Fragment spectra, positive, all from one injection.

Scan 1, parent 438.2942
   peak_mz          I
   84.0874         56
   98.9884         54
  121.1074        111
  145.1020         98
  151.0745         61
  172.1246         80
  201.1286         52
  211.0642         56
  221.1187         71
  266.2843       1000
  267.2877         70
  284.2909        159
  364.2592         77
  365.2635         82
C21H45NO6P+; most likely C21H44NO6P as [M+H]+. No structure assigned. Likely class: Glycerophospholipids. Estimated probability 0.91. RT = 6.7 min.
Fragment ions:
- 364.2592 = C18H39NO4P+
- 266.2843 = C18H36N+
- 221.1187 = C13H17O3+
- 201.1286 = C14H17O+
- 151.0745 = C9H11O2+
- 145.1020 = C11H13+

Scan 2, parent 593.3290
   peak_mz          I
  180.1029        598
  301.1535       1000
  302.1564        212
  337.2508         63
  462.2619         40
C33H45N4O6+; most likely C33H44N4O6 as [M+H]+. No structure assigned. Likely class: Tetrapyrroles and derivatives. Estimated probability 0.97. RT = 7.2 min.
Fragment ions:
- 180.1029 = C10H14NO2+
Chance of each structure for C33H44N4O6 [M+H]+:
- Urobilinogen, CCC1=C(C)C(Cc2[nH]c(Cc3[nH]c(CC4NC(=O)C(C)=C4CC)c(C)c3CCC(=O)O)c(CCC(=O)O)c2C)NC1=O 45%
- none of these 55%

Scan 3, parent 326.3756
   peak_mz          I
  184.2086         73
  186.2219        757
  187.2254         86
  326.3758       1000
[M]+ of C22H48N: Didecyl-dimethylammonium, CCCCCCCCCC[N+](C)(C)CCCCCCCCCC, or an isomer much like it. Likely class: Organonitrogen compounds. Estimated probability 0.96. RT = 8.2 min.
Fragment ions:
- 326.3758 = C22H48N+ (precursor)
- 186.2219 = C12H28N+
Chance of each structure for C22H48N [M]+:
- Didecyl-dimethylammonium, CCCCCCCCCC[N+](C)(C)CCCCCCCCCC 96%
- none of these 4%

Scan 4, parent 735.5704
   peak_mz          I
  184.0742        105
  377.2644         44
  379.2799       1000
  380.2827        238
Composition C42H80NaO8+; not identified further. Likely class: Glycerolipids. Estimated probability 0.95. RT = 8.3 min.
Fragment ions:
- 379.2799 = C21H40NaO4+
- 377.2644 = C21H38NaO4+
- 184.0742 = C9H12O4+•

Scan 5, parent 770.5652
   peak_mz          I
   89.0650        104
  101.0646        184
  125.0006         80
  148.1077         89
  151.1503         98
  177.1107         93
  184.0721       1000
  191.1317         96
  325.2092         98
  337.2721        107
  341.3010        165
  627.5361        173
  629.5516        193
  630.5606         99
Composition C43H81NO8P+; not identified further. Likely class: Glycerophospholipids. Estimated probability 0.97. RT = 8.5 min.
Fragment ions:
- 630.5606 = C37H77NO4P+
- 629.5516 = C41H73O4+
- 627.5361 = C41H71O4+
- 337.2721 = C21H37O3+
- 184.0721 = C9H12O4+•
- 125.0006 = C2H6O4P+

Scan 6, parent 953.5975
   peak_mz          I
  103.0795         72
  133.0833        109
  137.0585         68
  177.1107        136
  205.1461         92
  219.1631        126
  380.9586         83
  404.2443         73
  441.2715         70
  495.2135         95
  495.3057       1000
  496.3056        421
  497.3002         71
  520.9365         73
Not annotated. RT = 9.7 min

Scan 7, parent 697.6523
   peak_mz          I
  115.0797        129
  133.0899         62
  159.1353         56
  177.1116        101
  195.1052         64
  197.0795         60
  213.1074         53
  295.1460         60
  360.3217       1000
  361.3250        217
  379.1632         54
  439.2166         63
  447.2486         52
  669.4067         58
Composition C44H86N2NaO2+; not identified further. This ion alone may not settle the call. Estimated probability 0.93. RT = 9.7 min.
Fragment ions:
- 360.3217 = C22H43NNaO+

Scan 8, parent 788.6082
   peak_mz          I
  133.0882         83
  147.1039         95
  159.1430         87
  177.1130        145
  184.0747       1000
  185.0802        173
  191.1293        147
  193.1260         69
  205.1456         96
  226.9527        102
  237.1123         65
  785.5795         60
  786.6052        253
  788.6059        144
PC 36:1, C44H86NO8P, [M+H]+; phosphatidylcholine by its class-specific fragments. RT = 9.9 min.
Fragment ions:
- 237.1123 = C13H17O4+
- 191.1293 = C9H19O4+

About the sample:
Source: Mus musculus
Instrument: maXis 4G
Preparation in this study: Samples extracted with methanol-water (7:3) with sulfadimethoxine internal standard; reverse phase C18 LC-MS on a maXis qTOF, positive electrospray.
Sample metadata: treatment: taurocholic acid gavage; extract: methanol-water (7:3); material: feces
Dataset: Bile acids gavage experiment
Keywords: bile acids, mice
